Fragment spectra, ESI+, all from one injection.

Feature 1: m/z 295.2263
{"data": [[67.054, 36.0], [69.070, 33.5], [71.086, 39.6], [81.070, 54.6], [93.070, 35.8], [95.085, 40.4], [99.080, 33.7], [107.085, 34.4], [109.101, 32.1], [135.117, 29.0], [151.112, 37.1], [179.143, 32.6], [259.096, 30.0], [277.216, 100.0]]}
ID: Composition C18H31O3+; not identified further. Elutes at 8.8 min.
Assigned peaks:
m/z 67.054 C5H7+
m/z 69.070 C5H9+
m/z 71.086 C5H11+
m/z 81.070 C6H9+
m/z 93.070 C7H9+
m/z 95.085 C7H11+
m/z 99.080 C6H11O+
m/z 107.085 C8H11+
m/z 109.101 C8H13+
m/z 135.117 C10H15+
m/z 151.112 C10H15O+
m/z 179.143 C12H19O+
m/z 277.216 C18H29O2+ loss of H2O

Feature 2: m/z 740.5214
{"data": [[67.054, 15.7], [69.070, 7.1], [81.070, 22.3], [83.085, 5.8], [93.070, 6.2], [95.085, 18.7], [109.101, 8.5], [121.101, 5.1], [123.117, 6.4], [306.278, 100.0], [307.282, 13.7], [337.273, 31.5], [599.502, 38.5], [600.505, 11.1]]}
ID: PE 36:4, C41H74NO8P, [M+H]+; phosphatidylethanolamine by its class-specific fragments. Elutes at 8.7 min.
Assigned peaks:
m/z 67.054 C5H7+
m/z 69.070 C5H9+
m/z 81.070 C6H9+
m/z 83.085 C6H11+
m/z 93.070 C7H9+
m/z 95.085 C7H11+
m/z 109.101 C8H13+
m/z 121.101 C9H13+
m/z 123.117 C9H15+
m/z 306.278 C20H36NO+
m/z 337.273 C21H37O3+
m/z 599.502 C39H67O4+

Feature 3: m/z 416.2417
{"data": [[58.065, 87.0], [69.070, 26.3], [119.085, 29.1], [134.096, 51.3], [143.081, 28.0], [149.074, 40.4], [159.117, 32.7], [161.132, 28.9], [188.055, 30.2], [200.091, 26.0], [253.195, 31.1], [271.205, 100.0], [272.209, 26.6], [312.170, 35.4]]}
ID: C24H34NO5+; most likely C24H33NO5 as [M+H]+. No structure assigned. Elutes at 8.8 min.
Assigned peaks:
m/z 58.065 C3H8N+
m/z 69.070 C5H9+
m/z 119.085 C9H11+
m/z 134.096 C9H12N+
m/z 159.117 C12H15+
m/z 161.132 C12H17+
m/z 188.055 C7H10NO5+
m/z 200.091 C9H14NO4+
m/z 253.195 C19H25+
m/z 271.205 C19H27O+

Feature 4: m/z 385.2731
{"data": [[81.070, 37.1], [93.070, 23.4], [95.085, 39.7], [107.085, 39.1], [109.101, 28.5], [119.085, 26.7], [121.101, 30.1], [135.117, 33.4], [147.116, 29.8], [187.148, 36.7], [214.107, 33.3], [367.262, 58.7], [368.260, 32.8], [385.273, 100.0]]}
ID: Composition C25H37O3+; not identified further. Elutes at 8.9 min.
Assigned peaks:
m/z 81.070 C6H9+
m/z 93.070 C7H9+
m/z 95.085 C7H11+
m/z 107.085 C8H11+
m/z 109.101 C8H13+
m/z 119.085 C9H11+
m/z 121.101 C9H13+
m/z 135.117 C10H15+
m/z 147.116 C11H15+
m/z 187.148 C14H19+
m/z 367.262 C25H35O2+ loss of H2O
m/z 385.273 precursor

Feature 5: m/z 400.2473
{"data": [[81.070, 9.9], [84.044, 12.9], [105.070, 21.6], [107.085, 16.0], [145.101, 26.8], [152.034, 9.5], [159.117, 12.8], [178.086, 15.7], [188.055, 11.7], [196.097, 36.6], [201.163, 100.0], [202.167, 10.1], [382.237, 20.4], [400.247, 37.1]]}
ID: C24H33NO4, [M+H]+: Altersetin or an isomer (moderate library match). CC=CC=CC1C=CC2CC(C)CCC2C1(C)C(O)=C1C(=O)C(C(C)O)N=C1O The isomer CC=CC=CC1C=CC2CC(C)CCC2C1(C)C(=O)c1c(O)[nH]c(C(C)O)c1O fits about as well. Elutes at 8.8 min.
Assigned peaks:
m/z 81.070 C6H9+
m/z 84.044 C4H6NO+
m/z 105.070 C8H9+
m/z 107.085 C8H11+
m/z 145.101 C11H13+
m/z 152.034 C7H6NO3+
m/z 159.117 C12H15+
m/z 178.086 C10H12NO2+
m/z 196.097 C10H14NO3+
m/z 201.163 C15H21+
m/z 382.237 C24H32NO3+ loss of H2O
m/z 400.247 precursor

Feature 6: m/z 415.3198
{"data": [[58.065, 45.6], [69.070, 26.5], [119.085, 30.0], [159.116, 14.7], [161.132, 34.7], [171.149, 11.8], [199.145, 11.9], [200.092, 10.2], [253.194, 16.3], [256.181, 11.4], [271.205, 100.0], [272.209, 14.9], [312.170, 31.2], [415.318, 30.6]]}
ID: C27H43O3+; most likely C27H42O3 as [M+H]+. No structure assigned. Elutes at 8.8 min.
Structure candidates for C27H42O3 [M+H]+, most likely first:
Smilagenone, CC1CCC2(OC1)OC1CC3C4CCC5CC(=O)CCC5(C)C4CCC3(C)C1C2C 0.25
CC1CCC2(OC1)OC1CC3C4CC(O)C56CC5CCC6(C)C4CCC3(C)C1C2C 0.04
not listed 0.71
Assigned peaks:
m/z 69.070 C5H9+
m/z 119.085 C9H11+
m/z 159.116 C12H15+
m/z 161.132 C12H17+
m/z 253.194 C19H25+
m/z 256.181 C18H24O+•
m/z 271.205 C19H27O+
m/z 415.318 precursor

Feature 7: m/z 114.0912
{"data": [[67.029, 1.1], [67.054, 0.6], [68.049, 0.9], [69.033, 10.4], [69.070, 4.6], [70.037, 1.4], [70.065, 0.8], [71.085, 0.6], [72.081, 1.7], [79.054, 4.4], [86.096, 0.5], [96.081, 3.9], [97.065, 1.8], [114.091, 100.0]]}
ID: Composition C6H12NO+; not identified further. Elutes at 8.8 min.
Assigned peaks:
m/z 67.054 C5H7+ loss of CH5NO
m/z 68.049 C4H6N+ loss of C2H6O
m/z 69.033 C4H5O+ loss of C2H7N
m/z 69.070 C5H9+ loss of CH3NO
m/z 70.065 C4H8N+ loss of C2H4O
m/z 71.085 C5H11+ loss of HNCO
m/z 72.081 C4H10N+ loss of C2H2O
m/z 79.054 C6H7+ loss of H2O + NH3
m/z 86.096 C5H12N+ loss of CO
m/z 96.081 C6H10N+ loss of H2O
m/z 97.065 C6H9O+ loss of NH3
m/z 114.091 precursor

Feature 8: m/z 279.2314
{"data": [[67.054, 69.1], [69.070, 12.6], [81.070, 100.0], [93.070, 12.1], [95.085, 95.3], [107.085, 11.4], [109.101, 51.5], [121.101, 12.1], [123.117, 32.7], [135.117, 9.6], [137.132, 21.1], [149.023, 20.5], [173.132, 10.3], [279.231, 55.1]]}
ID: Composition C18H31O2+; not identified further. Elutes at 8.8 min.
Assigned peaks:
m/z 67.054 C5H7+
m/z 69.070 C5H9+
m/z 81.070 C6H9+
m/z 93.070 C7H9+
m/z 95.085 C7H11+
m/z 107.085 C8H11+
m/z 109.101 C8H13+
m/z 121.101 C9H13+
m/z 123.117 C9H15+
m/z 135.117 C10H15+
m/z 137.132 C10H17+
m/z 279.231 precursor

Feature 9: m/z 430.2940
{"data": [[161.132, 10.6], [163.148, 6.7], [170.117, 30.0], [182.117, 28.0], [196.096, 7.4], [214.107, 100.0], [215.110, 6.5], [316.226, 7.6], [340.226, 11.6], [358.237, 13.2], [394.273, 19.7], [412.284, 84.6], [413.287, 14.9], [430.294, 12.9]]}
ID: [M+H]+ of C26H39NO4; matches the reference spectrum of CCC(C)c1c(O)c(C(=O)C2C3C(C)CC(C)CC3C=CC2C2(C)OC2C)c(O)n1C. Regioisomers cannot be ruled out by MS2. Elutes at 8.8 min.
Assigned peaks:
m/z 161.132 C12H17+
m/z 163.148 C12H19+
m/z 170.117 C9H16NO2+
m/z 182.117 C10H16NO2+
m/z 196.096 C10H14NO3+
m/z 214.107 C10H16NO4+
m/z 316.226 C20H30NO2+
m/z 340.226 C22H30NO2+ loss of C4H10O2
m/z 358.237 C22H32NO3+ loss of C4H8O
m/z 394.273 C26H36NO2+ loss of 2 H2O
m/z 412.284 C26H38NO3+ loss of H2O
m/z 430.294 precursor

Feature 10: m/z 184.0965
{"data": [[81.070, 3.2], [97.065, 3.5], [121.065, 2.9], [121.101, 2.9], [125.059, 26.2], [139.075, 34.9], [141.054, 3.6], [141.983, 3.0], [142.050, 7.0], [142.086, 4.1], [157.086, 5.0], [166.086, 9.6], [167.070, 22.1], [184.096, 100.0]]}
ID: C9H14NO3+; most likely C9H13NO3 as [M+H]+. No structure assigned. Elutes at 8.8 min.
Structure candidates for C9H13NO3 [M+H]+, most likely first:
3-Aipta, CC(=O)C1=C(O)C(C(C)C)NC1=O 0.15
not listed 0.85
Assigned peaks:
m/z 81.070 C6H9+
m/z 97.065 C6H9O+ loss of C3H5NO2
m/z 121.065 C8H9O+ loss of CH5NO2
m/z 125.059 C7H9O2+ loss of C2H5NO
m/z 139.075 C8H11O2+ loss of CH3NO
m/z 141.054 C7H9O3+ loss of C2H5N
m/z 142.050 C6H8NO3+ loss of C3H6
m/z 142.086 C7H12NO2+ loss of C2H2O
m/z 157.086 C8H13O3+ loss of HCN
m/z 166.086 C9H12NO2+ loss of H2O
m/z 167.070 C9H11O3+ loss of NH3
m/z 184.096 precursor

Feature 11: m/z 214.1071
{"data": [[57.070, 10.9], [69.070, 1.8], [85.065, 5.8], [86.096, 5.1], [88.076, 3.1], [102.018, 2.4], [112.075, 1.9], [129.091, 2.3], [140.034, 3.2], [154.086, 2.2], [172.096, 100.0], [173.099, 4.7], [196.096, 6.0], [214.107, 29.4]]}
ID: Composition C10H16NO4+; not identified further. Elutes at 8.8 min.
Assigned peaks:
m/z 57.070 C4H9+
m/z 85.065 C5H9O+
m/z 86.096 C5H12N+
m/z 172.096 C8H14NO3+ loss of C2H2O
m/z 196.096 C10H14NO3+ loss of H2O
m/z 214.107 precursor

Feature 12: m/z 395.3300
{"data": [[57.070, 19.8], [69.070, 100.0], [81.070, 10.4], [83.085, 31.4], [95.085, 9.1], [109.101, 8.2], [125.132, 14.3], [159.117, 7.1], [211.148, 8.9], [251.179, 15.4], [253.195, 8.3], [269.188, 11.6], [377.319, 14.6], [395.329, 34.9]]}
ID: C28H43O+; most likely C28H42O as [M+H]+. No structure assigned. Likely class: Steroids and steroid derivatives. Elutes at 8.8 min.
Structure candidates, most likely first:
CC(C)C(C)C=CC(C)C1CC=C2C3=C(CCC21C)C1(C)CCC(O)CC1=CC3 as [M+H]+ 0.34
Cerevisterol, CC(C)C(C)C=CC(C)C1CCC2C3=CC(O)C4(O)CC(O)CCC4(C)C3CCC21C as [M+H-2H2O]+ 0.14
not listed 0.52
Assigned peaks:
m/z 57.070 C4H9+
m/z 69.070 C5H9+
m/z 81.070 C6H9+
m/z 83.085 C6H11+
m/z 95.085 C7H11+
m/z 109.101 C8H13+
m/z 125.132 C9H17+
m/z 159.117 C12H15+
m/z 211.148 C16H19+
m/z 251.179 C19H23+
m/z 253.195 C19H25+
m/z 377.319 C28H41+ loss of H2O
m/z 395.329 precursor

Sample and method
Species: Alternaria
Acquired on: Q Exactive
Study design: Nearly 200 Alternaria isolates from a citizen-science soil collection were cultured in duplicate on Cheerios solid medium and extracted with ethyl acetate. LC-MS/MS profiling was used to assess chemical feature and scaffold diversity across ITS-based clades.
Time: 3 weeks
Material: fungal culture extract
Method: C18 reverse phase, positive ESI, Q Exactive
Extract: ethyl acetate
Data set: Chemical and Genetic Fungal Diversity
